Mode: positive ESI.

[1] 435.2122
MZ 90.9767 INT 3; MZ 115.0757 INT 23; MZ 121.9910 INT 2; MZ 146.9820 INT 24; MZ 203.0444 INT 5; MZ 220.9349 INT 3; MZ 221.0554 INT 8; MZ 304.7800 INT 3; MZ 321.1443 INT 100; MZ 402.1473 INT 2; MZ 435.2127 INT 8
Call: Likely formula C18H37O8P ([M+Na]+, ion C18H37NaO8P+). Observed at 9.1 min.
Possible structures for C18H37O8P [M+Na]+ (probability): bis(2-butoxyethyl) 2-(4-oxobutoxy)ethyl phosphate, CCCCOCCOP(=O)(OCCOCCCC)OCCOCCCC=O 0.11 | CCCCOCCOP(=O)(OCCOCCCC)OCCOC(=O)CCC (in silico) 0.08 | CCCCOCCOP(=O)(OCCOCCCC)OCCOC(=O)C(C)C (in silico) 0.03 | something else 0.78
Peak assignments: 115.0757 = C6H11O2+ | 146.9820 = C2H5NaO4P+ | 203.0444 = C6H13NaO4P+ | 221.0554 = C6H15NaO5P+ | 321.1443 = C12H27NaO6P+ | 435.2127 = C18H37NaO8P+ (precursor)

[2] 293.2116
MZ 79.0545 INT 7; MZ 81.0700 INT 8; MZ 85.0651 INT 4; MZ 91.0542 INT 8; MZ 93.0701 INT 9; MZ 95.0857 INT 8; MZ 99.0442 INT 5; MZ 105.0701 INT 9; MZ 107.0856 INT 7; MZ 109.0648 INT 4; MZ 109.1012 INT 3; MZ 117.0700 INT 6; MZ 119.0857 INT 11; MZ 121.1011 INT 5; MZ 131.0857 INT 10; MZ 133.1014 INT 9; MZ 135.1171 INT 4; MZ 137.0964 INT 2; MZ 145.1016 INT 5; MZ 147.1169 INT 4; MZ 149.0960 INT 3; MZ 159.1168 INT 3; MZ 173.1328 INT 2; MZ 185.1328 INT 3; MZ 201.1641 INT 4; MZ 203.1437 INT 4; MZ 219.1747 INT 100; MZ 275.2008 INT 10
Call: Composition C18H29O3+; not identified further. Observed at 9.1 min.
Peak assignments: 79.0545 = C6H7+ | 81.0700 = C6H9+ | 91.0542 = C7H7+ | 93.0701 = C7H9+ | 95.0857 = C7H11+ | 99.0442 = C5H7O2+ | 105.0701 = C8H9+ | 107.0856 = C8H11+ | 117.0700 = C9H9+ | 119.0857 = C9H11+ | 121.1011 = C9H13+ | 131.0857 = C10H11+ | 133.1014 = C10H13+ | 145.1016 = C11H13+ | 203.1437 = C14H19O+ (loss of C4H10O2) | 219.1747 = C15H23O+ (loss of C3H6O2) | 275.2008 = C18H27O2+ (loss of H2O)

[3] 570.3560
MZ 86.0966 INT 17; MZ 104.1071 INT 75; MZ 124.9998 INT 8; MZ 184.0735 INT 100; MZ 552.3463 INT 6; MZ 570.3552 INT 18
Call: [M+H]+ of LPC 22:5, C30H52NO7P (rule-based lipid annotation). Observed at 9.2 min.
Peak assignments: 86.0966 = C5H12N+ | 104.1071 = C5H14NO+ | 124.9998 = C2H6O4P+ | 184.0735 = C5H15NO4P+ | 552.3463 = C30H51NO6P+ (loss of H2O) | 570.3552 = C30H53NO7P+ (precursor)

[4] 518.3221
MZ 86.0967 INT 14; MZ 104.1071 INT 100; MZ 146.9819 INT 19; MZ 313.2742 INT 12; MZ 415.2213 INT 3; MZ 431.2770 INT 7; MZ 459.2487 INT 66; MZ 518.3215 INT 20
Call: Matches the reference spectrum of LPC 16:0: C24H50NO7P, ion [M+Na]+. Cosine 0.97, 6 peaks. Observed at 9.2 min.
Peak assignments: 86.0967 = C5H12N+ | 104.1071 = C5H14NO+ | 146.9819 = C2H5NaO4P+ | 313.2742 = C19H37O3+ | 415.2213 = C19H37NaO6P+ | 459.2487 = C21H41NaO7P+ (loss of C3H9N) | 518.3215 = C24H50NNaO7P+ (precursor)

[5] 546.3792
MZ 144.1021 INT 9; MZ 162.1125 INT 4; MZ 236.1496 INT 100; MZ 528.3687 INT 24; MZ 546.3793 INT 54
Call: lyso-DGTS or lyso-DGTA betaine lipid; LDGTS 22:6; C32H51NO6; [M+H]+. Double-bond position and branching are not determined. Observed at 9.3 min.
Peak assignments: 144.1021 = C7H14NO2+ | 236.1496 = C10H22NO5+ | 528.3687 = C32H50NO5+ (loss of H2O) | 546.3793 = C32H52NO6+ (precursor)

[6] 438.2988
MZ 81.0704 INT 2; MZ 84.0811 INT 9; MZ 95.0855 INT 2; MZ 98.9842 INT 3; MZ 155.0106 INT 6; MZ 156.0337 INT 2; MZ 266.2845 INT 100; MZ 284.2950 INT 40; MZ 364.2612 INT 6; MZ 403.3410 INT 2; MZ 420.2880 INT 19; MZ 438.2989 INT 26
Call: C21H44NO6P, seen as [M+H]+: LPE O-16:1. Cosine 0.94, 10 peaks. Observed at 9.3 min.
Peak assignments: 81.0704 = C6H9+ | 84.0811 = C5H10N+ | 95.0855 = C7H11+ | 98.9842 = H4O4P+ | 155.0106 = C3H8O5P+ | 266.2845 = C18H36N+ | 284.2950 = C18H38NO+ | 364.2612 = C18H39NO4P+ (loss of C3H6O2) | 420.2880 = C21H43NO5P+ (loss of H2O) | 438.2989 = C21H45NO6P+ (precursor)

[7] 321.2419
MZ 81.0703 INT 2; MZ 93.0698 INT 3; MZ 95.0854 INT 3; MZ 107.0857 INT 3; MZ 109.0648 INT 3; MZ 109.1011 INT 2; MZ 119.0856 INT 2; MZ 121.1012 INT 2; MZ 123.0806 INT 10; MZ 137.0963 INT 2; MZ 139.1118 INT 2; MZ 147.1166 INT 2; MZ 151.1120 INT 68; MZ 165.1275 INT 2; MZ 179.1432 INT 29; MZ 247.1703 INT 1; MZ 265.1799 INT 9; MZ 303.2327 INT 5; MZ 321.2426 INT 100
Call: Composition C20H33O3+; not identified further. Observed at 9.3 min.
Peak assignments: 95.0854 = C7H11+ | 109.0648 = C7H9O+ | 123.0806 = C8H11O+ | 151.1120 = C10H15O+ | 179.1432 = C12H19O+ | 265.1799 = C16H25O3+ (loss of C4H8) | 303.2327 = C20H31O2+ (loss of H2O) | 321.2426 = C20H33O3+ (precursor)

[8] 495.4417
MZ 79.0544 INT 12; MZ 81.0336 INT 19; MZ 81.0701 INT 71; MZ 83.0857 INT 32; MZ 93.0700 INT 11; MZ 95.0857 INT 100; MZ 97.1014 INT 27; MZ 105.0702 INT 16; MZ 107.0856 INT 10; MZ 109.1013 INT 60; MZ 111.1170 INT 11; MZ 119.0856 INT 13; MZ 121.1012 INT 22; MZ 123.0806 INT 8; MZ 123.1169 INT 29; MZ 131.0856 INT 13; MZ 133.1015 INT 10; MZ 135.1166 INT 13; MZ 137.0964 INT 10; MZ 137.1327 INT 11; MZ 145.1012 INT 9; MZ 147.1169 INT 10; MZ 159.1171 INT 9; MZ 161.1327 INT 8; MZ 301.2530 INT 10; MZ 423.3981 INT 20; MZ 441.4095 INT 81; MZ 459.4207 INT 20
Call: Composition C31H59O4+; not identified further. Class: Fatty Acyls. Observed at 9.4 min.
Peak assignments: 79.0544 = C6H7+ | 81.0336 = C5H5O+ | 81.0701 = C6H9+ | 83.0857 = C6H11+ | 93.0700 = C7H9+ | 95.0857 = C7H11+ | 97.1014 = C7H13+ | 105.0702 = C8H9+ | 107.0856 = C8H11+ | 109.1013 = C8H13+ | 111.1170 = C8H15+ | 119.0856 = C9H11+ | 121.1012 = C9H13+ | 123.0806 = C8H11O+ | 123.1169 = C9H15+ | 131.0856 = C10H11+ | 133.1015 = C10H13+ | 135.1166 = C10H15+ | 137.0964 = C9H13O+ | 137.1327 = C10H17+ | 145.1012 = C11H13+ | 147.1169 = C11H15+ | 159.1171 = C12H15+ | 161.1327 = C12H17+ | 423.3981 = C31H51+ (loss of H8O4) | 441.4095 = C31H53O+ (loss of 3 H2O) | 459.4207 = C31H55O2+ (loss of 2 H2O)

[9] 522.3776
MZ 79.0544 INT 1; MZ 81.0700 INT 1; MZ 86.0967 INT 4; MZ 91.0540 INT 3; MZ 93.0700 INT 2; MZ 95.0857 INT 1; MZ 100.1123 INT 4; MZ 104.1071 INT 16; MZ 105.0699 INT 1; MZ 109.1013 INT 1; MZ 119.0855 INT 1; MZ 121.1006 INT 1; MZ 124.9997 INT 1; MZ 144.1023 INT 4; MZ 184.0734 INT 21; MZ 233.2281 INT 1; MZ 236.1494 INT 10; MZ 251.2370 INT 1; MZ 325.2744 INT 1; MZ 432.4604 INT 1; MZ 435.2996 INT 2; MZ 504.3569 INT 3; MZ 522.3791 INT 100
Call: LDGTS 20:4, C30H51NO6, [M+H]+; lyso-DGTS or lyso-DGTA betaine lipid by its class-specific fragments. Observed at 9.4 min.
Peak assignments: 79.0544 = C6H7+ | 81.0700 = C6H9+ | 91.0540 = C7H7+ | 93.0700 = C7H9+ | 95.0857 = C7H11+ | 100.1123 = C6H14N+ | 105.0699 = C8H9+ | 109.1013 = C8H13+ | 119.0855 = C9H11+ | 121.1006 = C9H13+ | 144.1023 = C7H14NO2+ | 236.1494 = C10H22NO5+ | 251.2370 = C17H31O+ | 522.3791 = C30H52NO6+ (precursor)

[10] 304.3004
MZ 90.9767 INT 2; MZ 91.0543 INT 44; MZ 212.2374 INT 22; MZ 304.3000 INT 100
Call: [M]+ of C21H38N: Benzododecinium, CCCCCCCCCCCC[N+](C)(C)Cc1ccccc1, or an isomer much like it. Observed at 9.4 min.
Possible structures for C21H38N [M]+ (probability): Benzododecinium, CCCCCCCCCCCC[N+](C)(C)Cc1ccccc1 0.49 | something else 0.51
Peak assignments: 91.0543 = C7H7+ | 212.2374 = C14H30N+ (loss of C7H8) | 304.3000 = C21H38N+ (precursor)

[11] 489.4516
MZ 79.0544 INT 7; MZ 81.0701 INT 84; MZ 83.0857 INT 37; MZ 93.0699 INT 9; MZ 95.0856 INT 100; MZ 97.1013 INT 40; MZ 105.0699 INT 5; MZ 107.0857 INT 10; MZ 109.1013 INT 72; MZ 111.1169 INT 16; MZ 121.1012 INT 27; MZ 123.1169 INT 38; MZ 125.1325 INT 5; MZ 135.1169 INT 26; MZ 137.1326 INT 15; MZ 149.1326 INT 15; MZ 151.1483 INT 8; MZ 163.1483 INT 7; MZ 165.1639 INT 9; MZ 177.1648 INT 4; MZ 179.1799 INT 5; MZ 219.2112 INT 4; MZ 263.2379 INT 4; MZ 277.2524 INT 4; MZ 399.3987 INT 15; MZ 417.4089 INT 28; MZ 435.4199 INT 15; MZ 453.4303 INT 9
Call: Likely formula C29H60O5 ([M+H]+, ion C29H61O5+). Observed at 9.4 min.
Peak assignments: 79.0544 = C6H7+ | 81.0701 = C6H9+ | 83.0857 = C6H11+ | 93.0699 = C7H9+ | 95.0856 = C7H11+ | 97.1013 = C7H13+ | 105.0699 = C8H9+ | 107.0857 = C8H11+ | 109.1013 = C8H13+ | 111.1169 = C8H15+ | 121.1012 = C9H13+ | 123.1169 = C9H15+ | 125.1325 = C9H17+ | 135.1169 = C10H15+ | 137.1326 = C10H17+ | 149.1326 = C11H17+ | 151.1483 = C11H19+ | 163.1483 = C12H19+ | 165.1639 = C12H21+ | 177.1648 = C13H21+ | 179.1799 = C13H23+ | 399.3987 = C29H51+ (loss of H10O5) | 417.4089 = C29H53O+ (loss of H8O4) | 435.4199 = C29H55O2+ (loss of 3 H2O) | 453.4303 = C29H57O3+ (loss of 2 H2O)

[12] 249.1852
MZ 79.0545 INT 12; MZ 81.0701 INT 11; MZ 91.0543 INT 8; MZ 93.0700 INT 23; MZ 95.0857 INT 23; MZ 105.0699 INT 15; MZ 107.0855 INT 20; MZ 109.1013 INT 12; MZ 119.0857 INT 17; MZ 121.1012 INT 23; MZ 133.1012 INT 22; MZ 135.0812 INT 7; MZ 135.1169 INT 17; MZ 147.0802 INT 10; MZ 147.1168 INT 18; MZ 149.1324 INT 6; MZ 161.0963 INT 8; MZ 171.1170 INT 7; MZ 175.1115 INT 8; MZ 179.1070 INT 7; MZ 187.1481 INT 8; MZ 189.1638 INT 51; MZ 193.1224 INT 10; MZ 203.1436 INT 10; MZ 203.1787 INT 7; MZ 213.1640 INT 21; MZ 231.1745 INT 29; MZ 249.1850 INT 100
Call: Composition C16H25O2+; not identified further. Observed at 9.5 min.
Peak assignments: 79.0545 = C6H7+ | 81.0701 = C6H9+ | 91.0543 = C7H7+ | 93.0700 = C7H9+ | 95.0857 = C7H11+ | 105.0699 = C8H9+ | 107.0855 = C8H11+ | 109.1013 = C8H13+ | 119.0857 = C9H11+ | 121.1012 = C9H13+ | 133.1012 = C10H13+ | 135.0812 = C9H11O+ | 135.1169 = C10H15+ | 147.0802 = C10H11O+ | 147.1168 = C11H15+ | 149.1324 = C11H17+ | 161.0963 = C11H13O+ (loss of C5H12O) | 171.1170 = C13H15+ (loss of C3H10O2) | 175.1115 = C12H15O+ (loss of C4H10O) | 179.1070 = C11H15O2+ (loss of C5H10) | 187.1481 = C14H19+ (loss of C2H6O2) | 189.1638 = C14H21+ (loss of C2H4O2) | 193.1224 = C12H17O2+ (loss of C4H8) | 203.1436 = C14H19O+ (loss of C2H6O) | 203.1787 = C15H23+ (loss of CH2O2) | 213.1640 = C16H21+ (loss of 2 H2O) | 231.1745 = C16H23O+ (loss of H2O) | 249.1850 = C16H25O2+ (precursor)

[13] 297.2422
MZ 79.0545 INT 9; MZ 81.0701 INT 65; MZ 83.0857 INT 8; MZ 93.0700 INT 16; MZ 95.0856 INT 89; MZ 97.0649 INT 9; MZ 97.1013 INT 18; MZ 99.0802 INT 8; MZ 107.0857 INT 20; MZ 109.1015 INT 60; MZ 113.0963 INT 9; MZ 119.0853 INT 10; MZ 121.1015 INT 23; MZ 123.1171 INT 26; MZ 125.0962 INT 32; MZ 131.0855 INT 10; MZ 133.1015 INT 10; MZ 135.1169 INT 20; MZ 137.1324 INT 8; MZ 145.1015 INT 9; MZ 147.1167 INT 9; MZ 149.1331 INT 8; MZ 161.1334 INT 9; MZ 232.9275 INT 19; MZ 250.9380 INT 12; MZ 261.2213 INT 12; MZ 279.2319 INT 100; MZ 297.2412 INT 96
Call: Composition C18H33O3+; not identified further. Observed at 9.6 min.
Peak assignments: 79.0545 = C6H7+ | 81.0701 = C6H9+ | 83.0857 = C6H11+ | 93.0700 = C7H9+ | 95.0856 = C7H11+ | 97.0649 = C6H9O+ | 97.1013 = C7H13+ | 99.0802 = C6H11O+ | 107.0857 = C8H11+ | 109.1015 = C8H13+ | 113.0963 = C7H13O+ | 119.0853 = C9H11+ | 121.1015 = C9H13+ | 123.1171 = C9H15+ | 125.0962 = C8H13O+ | 131.0855 = C10H11+ | 133.1015 = C10H13+ | 135.1169 = C10H15+ | 137.1324 = C10H17+ | 145.1015 = C11H13+ | 147.1167 = C11H15+ | 149.1331 = C11H17+ | 161.1334 = C12H17+ | 261.2213 = C18H29O+ (loss of 2 H2O) | 279.2319 = C18H31O2+ (loss of H2O) | 297.2412 = C18H33O3+ (precursor)

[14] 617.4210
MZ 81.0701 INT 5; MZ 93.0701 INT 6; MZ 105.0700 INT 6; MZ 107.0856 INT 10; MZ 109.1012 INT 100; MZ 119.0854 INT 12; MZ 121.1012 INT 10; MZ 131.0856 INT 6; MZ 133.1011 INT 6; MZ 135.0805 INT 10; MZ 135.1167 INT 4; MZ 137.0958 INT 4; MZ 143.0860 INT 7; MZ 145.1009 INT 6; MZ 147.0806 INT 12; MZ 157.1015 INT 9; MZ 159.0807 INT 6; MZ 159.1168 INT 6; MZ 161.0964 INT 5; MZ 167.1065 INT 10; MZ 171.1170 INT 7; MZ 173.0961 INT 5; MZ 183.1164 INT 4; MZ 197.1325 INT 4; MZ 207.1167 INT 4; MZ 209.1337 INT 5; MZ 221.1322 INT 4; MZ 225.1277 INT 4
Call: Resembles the [M+H]+ spectrum of Fucoxanthin (CC(=O)OC1CC(C)(C)C(=C=CC(C)=CC=CC(C)=CC=CC=C(C)C=CC=C(C)C(=O)CC23OC2(C)CC(O)CC3(C)C)C(C)(O)C1, m/z 659.4306); the precursor differs by -C2H2O. That gives C40H56O5 ([M+H]+). The formula is firmer than the structure. Observed at 9.7 min.
Peak assignments: 81.0701 = C6H9+ | 93.0701 = C7H9+ | 105.0700 = C8H9+ | 107.0856 = C8H11+ | 109.1012 = C8H13+ | 119.0854 = C9H11+ | 121.1012 = C9H13+ | 131.0856 = C10H11+ | 133.1011 = C10H13+ | 135.0805 = C9H11O+ | 137.0958 = C9H13O+ | 143.0860 = C11H11+ | 145.1009 = C11H13+ | 147.0806 = C10H11O+ | 157.1015 = C12H13+ | 159.0807 = C11H11O+ | 159.1168 = C12H15+ | 161.0964 = C11H13O+ | 171.1170 = C13H15+ | 173.0961 = C12H13O+ | 183.1164 = C14H15+ | 197.1325 = C15H17+ | 207.1167 = C16H15+ | 221.1322 = C17H17+

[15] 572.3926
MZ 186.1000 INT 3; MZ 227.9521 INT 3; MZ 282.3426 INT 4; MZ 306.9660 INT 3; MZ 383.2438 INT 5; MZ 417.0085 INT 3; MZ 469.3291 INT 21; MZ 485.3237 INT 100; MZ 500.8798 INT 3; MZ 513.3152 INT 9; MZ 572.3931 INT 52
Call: Not annotated. Observed at 9.7 min.

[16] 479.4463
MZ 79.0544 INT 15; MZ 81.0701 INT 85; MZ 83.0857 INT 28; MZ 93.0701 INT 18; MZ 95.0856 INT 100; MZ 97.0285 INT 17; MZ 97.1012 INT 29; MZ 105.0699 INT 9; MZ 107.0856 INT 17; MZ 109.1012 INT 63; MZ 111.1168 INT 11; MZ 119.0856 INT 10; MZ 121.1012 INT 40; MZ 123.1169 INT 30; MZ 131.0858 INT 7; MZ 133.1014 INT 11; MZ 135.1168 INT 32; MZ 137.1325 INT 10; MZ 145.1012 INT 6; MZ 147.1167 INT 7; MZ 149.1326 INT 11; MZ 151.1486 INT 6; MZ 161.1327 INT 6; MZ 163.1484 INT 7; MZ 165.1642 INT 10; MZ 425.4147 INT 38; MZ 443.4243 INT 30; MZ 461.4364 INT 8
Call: Composition C31H59O3+; not identified further. Observed at 9.7 min.
Peak assignments: 79.0544 = C6H7+ | 81.0701 = C6H9+ | 83.0857 = C6H11+ | 93.0701 = C7H9+ | 95.0856 = C7H11+ | 97.0285 = C5H5O2+ | 97.1012 = C7H13+ | 105.0699 = C8H9+ | 107.0856 = C8H11+ | 109.1012 = C8H13+ | 111.1168 = C8H15+ | 119.0856 = C9H11+ | 121.1012 = C9H13+ | 123.1169 = C9H15+ | 131.0858 = C10H11+ | 133.1014 = C10H13+ | 135.1168 = C10H15+ | 137.1325 = C10H17+ | 145.1012 = C11H13+ | 147.1167 = C11H15+ | 149.1326 = C11H17+ | 151.1486 = C11H19+ | 161.1327 = C12H17+ | 163.1484 = C12H19+ | 165.1642 = C12H21+ | 425.4147 = C31H53+ (loss of 3 H2O) | 443.4243 = C31H55O+ (loss of 2 H2O) | 461.4364 = C31H57O2+ (loss of H2O)

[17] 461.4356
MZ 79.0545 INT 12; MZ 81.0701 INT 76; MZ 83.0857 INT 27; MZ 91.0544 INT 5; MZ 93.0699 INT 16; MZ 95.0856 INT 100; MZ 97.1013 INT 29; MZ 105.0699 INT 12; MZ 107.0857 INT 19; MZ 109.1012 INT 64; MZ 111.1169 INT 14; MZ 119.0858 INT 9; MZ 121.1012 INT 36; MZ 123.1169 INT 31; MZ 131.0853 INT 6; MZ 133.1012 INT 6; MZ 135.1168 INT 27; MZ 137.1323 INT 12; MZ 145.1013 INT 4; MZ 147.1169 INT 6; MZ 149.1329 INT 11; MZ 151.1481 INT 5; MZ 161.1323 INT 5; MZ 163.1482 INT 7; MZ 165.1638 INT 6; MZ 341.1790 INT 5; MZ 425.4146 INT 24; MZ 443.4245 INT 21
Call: Composition C31H57O2+; not identified further. Observed at 9.7 min.
Peak assignments: 79.0545 = C6H7+ | 81.0701 = C6H9+ | 83.0857 = C6H11+ | 91.0544 = C7H7+ | 93.0699 = C7H9+ | 95.0856 = C7H11+ | 97.1013 = C7H13+ | 105.0699 = C8H9+ | 107.0857 = C8H11+ | 109.1012 = C8H13+ | 111.1169 = C8H15+ | 119.0858 = C9H11+ | 121.1012 = C9H13+ | 123.1169 = C9H15+ | 131.0853 = C10H11+ | 133.1012 = C10H13+ | 135.1168 = C10H15+ | 137.1323 = C10H17+ | 145.1013 = C11H13+ | 147.1169 = C11H15+ | 149.1329 = C11H17+ | 151.1481 = C11H19+ | 161.1323 = C12H17+ | 163.1482 = C12H19+ | 165.1638 = C12H21+ | 425.4146 = C31H53+ (loss of 2 H2O) | 443.4245 = C31H55O+ (loss of H2O)

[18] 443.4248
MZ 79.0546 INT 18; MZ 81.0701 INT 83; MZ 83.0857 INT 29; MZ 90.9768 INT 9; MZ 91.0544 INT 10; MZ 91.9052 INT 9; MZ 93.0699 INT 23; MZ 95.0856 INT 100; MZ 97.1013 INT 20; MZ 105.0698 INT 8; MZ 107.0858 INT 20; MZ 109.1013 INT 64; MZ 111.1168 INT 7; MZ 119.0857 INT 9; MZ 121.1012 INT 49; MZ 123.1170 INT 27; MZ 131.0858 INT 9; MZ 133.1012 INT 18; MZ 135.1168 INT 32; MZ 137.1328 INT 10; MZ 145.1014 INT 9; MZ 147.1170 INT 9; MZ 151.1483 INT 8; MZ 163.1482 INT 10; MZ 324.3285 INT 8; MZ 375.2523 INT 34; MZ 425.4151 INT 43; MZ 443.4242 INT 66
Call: Composition C31H55O+; not identified further. This ion alone may not settle the call. May be an in-source fragment of scan 16. Observed at 9.7 min.
Peak assignments: 79.0546 = C6H7+ | 81.0701 = C6H9+ | 83.0857 = C6H11+ | 91.0544 = C7H7+ | 93.0699 = C7H9+ | 95.0856 = C7H11+ | 97.1013 = C7H13+ | 105.0698 = C8H9+ | 107.0858 = C8H11+ | 109.1013 = C8H13+ | 111.1168 = C8H15+ | 119.0857 = C9H11+ | 121.1012 = C9H13+ | 123.1170 = C9H15+ | 131.0858 = C10H11+ | 133.1012 = C10H13+ | 135.1168 = C10H15+ | 137.1328 = C10H17+ | 145.1014 = C11H13+ | 147.1170 = C11H15+ | 151.1483 = C11H19+ | 163.1482 = C12H19+ | 425.4151 = C31H53+ (loss of H2O) | 443.4242 = C31H55O+ (precursor)

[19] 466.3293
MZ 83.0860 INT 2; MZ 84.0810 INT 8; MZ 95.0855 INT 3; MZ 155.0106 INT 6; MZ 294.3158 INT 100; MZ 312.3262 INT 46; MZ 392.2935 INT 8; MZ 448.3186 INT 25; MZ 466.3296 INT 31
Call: Likely formula C23H48NO6P ([M+H]+, ion C23H49NO6P+). Observed at 9.7 min.
Peak assignments: 84.0810 = C5H10N+ | 155.0106 = C3H8O5P+ | 294.3158 = C20H40N+ | 312.3262 = C20H42NO+ | 392.2935 = C20H43NO4P+ (loss of C3H6O2) | 448.3186 = C23H47NO5P+ (loss of H2O) | 466.3296 = C23H49NO6P+ (precursor)

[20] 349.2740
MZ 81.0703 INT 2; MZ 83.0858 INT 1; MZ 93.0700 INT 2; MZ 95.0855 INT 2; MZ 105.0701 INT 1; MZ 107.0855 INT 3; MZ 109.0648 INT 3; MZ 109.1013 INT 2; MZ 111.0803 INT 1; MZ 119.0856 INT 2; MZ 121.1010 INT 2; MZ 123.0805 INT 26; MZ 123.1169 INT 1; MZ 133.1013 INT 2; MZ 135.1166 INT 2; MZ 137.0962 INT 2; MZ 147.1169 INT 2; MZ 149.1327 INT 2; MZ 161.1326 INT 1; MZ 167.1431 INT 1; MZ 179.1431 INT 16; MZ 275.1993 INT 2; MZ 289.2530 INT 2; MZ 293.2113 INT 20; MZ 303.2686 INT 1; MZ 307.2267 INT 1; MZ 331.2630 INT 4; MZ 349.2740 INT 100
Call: Likely formula C22H36O3 ([M+H]+, ion C22H37O3+). Observed at 9.8 min.
Possible structures for C22H36O3 [M+H]+ (probability): 12,15-Epoxy-13,14-dimethyleicosa-10,12,14-trienoic acid, CCCCCc1oc(C=CCCCCCCCCC(=O)O)c(C)c1C 0.26 | something else 0.74
Peak assignments: 81.0703 = C6H9+ | 83.0858 = C6H11+ | 93.0700 = C7H9+ | 95.0855 = C7H11+ | 105.0701 = C8H9+ | 107.0855 = C8H11+ | 109.0648 = C7H9O+ | 109.1013 = C8H13+ | 119.0856 = C9H11+ | 121.1010 = C9H13+ | 123.0805 = C8H11O+ | 123.1169 = C9H15+ | 133.1013 = C10H13+ | 135.1166 = C10H15+ | 137.0962 = C9H13O+ | 147.1169 = C11H15+ | 149.1327 = C11H17+ | 161.1326 = C12H17+ | 179.1431 = C12H19O+ | 289.2530 = C20H33O+ (loss of C2H4O2) | 293.2113 = C18H29O3+ (loss of C4H8) | 331.2630 = C22H35O2+ (loss of H2O) | 349.2740 = C22H37O3+ (precursor)

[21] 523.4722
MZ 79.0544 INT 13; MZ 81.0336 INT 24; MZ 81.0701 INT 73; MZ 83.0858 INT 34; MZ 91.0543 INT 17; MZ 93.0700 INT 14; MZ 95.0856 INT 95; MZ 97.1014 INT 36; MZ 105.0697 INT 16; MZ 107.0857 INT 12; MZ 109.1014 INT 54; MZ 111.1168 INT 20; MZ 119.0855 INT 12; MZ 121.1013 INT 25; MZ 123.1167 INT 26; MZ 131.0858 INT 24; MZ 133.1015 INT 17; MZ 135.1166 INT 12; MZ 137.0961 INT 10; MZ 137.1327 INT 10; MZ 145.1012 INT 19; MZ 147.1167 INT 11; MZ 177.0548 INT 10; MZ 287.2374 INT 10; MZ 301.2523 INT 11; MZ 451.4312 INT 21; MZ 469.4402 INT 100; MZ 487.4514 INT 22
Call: Tentative composition C33H63O4+. Observed at 9.8 min.
Peak assignments: 79.0544 = C6H7+ | 81.0336 = C5H5O+ | 81.0701 = C6H9+ | 83.0858 = C6H11+ | 91.0543 = C7H7+ | 93.0700 = C7H9+ | 95.0856 = C7H11+ | 97.1014 = C7H13+ | 105.0697 = C8H9+ | 107.0857 = C8H11+ | 109.1014 = C8H13+ | 111.1168 = C8H15+ | 119.0855 = C9H11+ | 121.1013 = C9H13+ | 123.1167 = C9H15+ | 131.0858 = C10H11+ | 133.1015 = C10H13+ | 135.1166 = C10H15+ | 137.0961 = C9H13O+ | 137.1327 = C10H17+ | 145.1012 = C11H13+ | 147.1167 = C11H15+ | 287.2374 = C20H31O+ | 451.4312 = C33H55+ (loss of H8O4) | 469.4402 = C33H57O+ (loss of 3 H2O) | 487.4514 = C33H59O2+ (loss of 2 H2O)

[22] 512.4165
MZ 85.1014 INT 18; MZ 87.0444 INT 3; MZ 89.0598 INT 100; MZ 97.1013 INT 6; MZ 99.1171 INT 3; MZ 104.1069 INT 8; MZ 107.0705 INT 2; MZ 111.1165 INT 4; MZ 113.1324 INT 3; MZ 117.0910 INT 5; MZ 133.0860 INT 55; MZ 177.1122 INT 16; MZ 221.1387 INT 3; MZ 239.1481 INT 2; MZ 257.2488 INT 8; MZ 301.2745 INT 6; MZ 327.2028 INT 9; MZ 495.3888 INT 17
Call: Composition C26H58NO8+; not identified further. Observed at 9.8 min.
Peak assignments: 85.1014 = C6H13+ | 89.0598 = C4H9O2+ | 97.1013 = C7H13+ | 117.0910 = C6H13O2+ | 133.0860 = C6H13O3+ | 177.1122 = C8H17O4+ | 327.2028 = C14H31O8+ | 495.3888 = C26H55O8+ (loss of NH3)

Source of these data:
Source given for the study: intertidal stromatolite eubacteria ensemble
MS platform: Q Exactive
Preparation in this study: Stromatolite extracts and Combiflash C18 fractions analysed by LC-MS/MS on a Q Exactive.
Flag: 1
Material: stromatolite
Setting: intertidal pool
Study: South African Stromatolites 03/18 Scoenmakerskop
